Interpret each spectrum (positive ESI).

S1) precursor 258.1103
- ++++ (above 60% of base peak): 104.1071 [C5H14NO+ (C3H7O5P lost)]
- +++ (25-60%): 140.0684
- ++ (5-25%): 258.1103 [C8H21NO6P+ (precursor)] 184.0736 [C5H15NO4P+ (C3H6O2 lost)] 125.0001 [C2H6O4P+ (C6H15NO2 lost)] 86.0966 [C5H12N+ (C3H9O6P lost)]
- + (below 5%): 141.0720
Call: The ion is C8H21NO6P+. It comes off at 0.2 min.

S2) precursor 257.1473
- ++++ (above 60% of base peak): 140.0684 [C5H11NNaO2+ (C5H11NO2 lost)] 104.1071 [C5H14NO+ (C5H8NNaO3 lost)]
- ++ (5-25%): 184.0738 125.0000 86.0967 [C5H12N+ (C5H10NNaO4 lost)]
- + (below 5%): 257.1475 [C10H22N2NaO4+ (precursor)] 74.0968
Call: The ion is C10H22N2NaO4+. Likely class: Carboxylic acids and derivatives. It comes off at 0.2 min.

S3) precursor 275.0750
- ++++ (above 60% of base peak): 159.0281 [C5H4N4NaO+ (C5H8O3 lost)]
- ++ (5-25%): 175.1199 147.1128 130.0865 113.0000 84.0810 [C5H10N+ (C5H2N3NaO4 lost)] 70.0656 [C4H8N+]
- + (below 5%): 142.9483 130.0500 129.1025 84.0447 [C4H6NO+ (C6H6N3NaO3 lost)] 72.0811 [C4H10N+]
Call: C10H12N4NaO4+; most likely C10H12N4O4 as [M+Na]+. No structure assigned. It comes off at 0.3 min.
Structure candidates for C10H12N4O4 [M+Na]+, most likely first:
- 0.26 Deoxyinosine, O=c1[nH]cnc2c1ncn2C1CC(O)C(CO)O1
- 0.74 none of these

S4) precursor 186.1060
- ++++ (above 60% of base peak): 186.1062 [C8H16N3S+ (precursor)] 127.0327 [C5H7N2S+ (C3H9N lost)]
- ++ (5-25%): 158.0127 140.0020 60.0813 [C3H10N+ (C5H6N2S lost)]
- + (below 5%): 144.0656 88.0216 [C3H6NS+ (C5H10N2 lost)] 86.0965 84.0446 70.0654 [C4H8N+ (C4H8N2S lost)] 55.9348
Call: The ion is C8H16N3S+. It comes off at 0.3 min.
Structure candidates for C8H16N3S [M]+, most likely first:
- 0.26 C[N+](C)(C)CCc1c[nH]c(=S)[nH]1
- 0.74 none of these

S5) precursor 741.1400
- ++++ (above 60% of base peak): 86.0965 [C5H12N+] 84.0810 [C5H10N+]
- +++ (25-60%): 129.1024 [C6H13N2O+] 120.0811 [C8H10N+] 104.0529 [C4H10NS+] 72.0811 [C4H10N+]
- ++ (5-25%): 722.4513 252.1937 [C13H25F3N+] 158.0983 [C8H13FNO+] 138.9496 [C2FO4S+] 110.0714 [C5H8N3+] 103.8477 102.0550 [C4H8NO2+] 88.0394 [C3H6NO2+] 84.0446 [C4H6NO+] 74.0605 [C3H8NO+] 70.0655 [C4H8N+] 60.0449 [C2H6NO+] 56.0499 [C3H6N+]
Call: Formula C23H31F3N4O18S ([M+H]+), rings plus double bonds: 9. No structure assigned. It comes off at 4.4 min.

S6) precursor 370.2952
- ++++ (above 60% of base peak): 85.0286 [C4H5O2+]
- +++ (25-60%): 370.2964 [C21H40NO4+ (precursor)]
- ++ (5-25%): 60.0812 [C3H10N+]
- + (below 5%): 271.1865 240.7820 159.1006 111.9448 81.1146
Call: The ion is C21H40NO4+. It comes off at 5.5 min.

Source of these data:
Source: Mus musculus
Acquired on: Q Exactive
Run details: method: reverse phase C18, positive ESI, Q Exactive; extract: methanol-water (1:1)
Data set: ABX 3D Mouse Plates 1-16
Tags: 3DMouse
Repository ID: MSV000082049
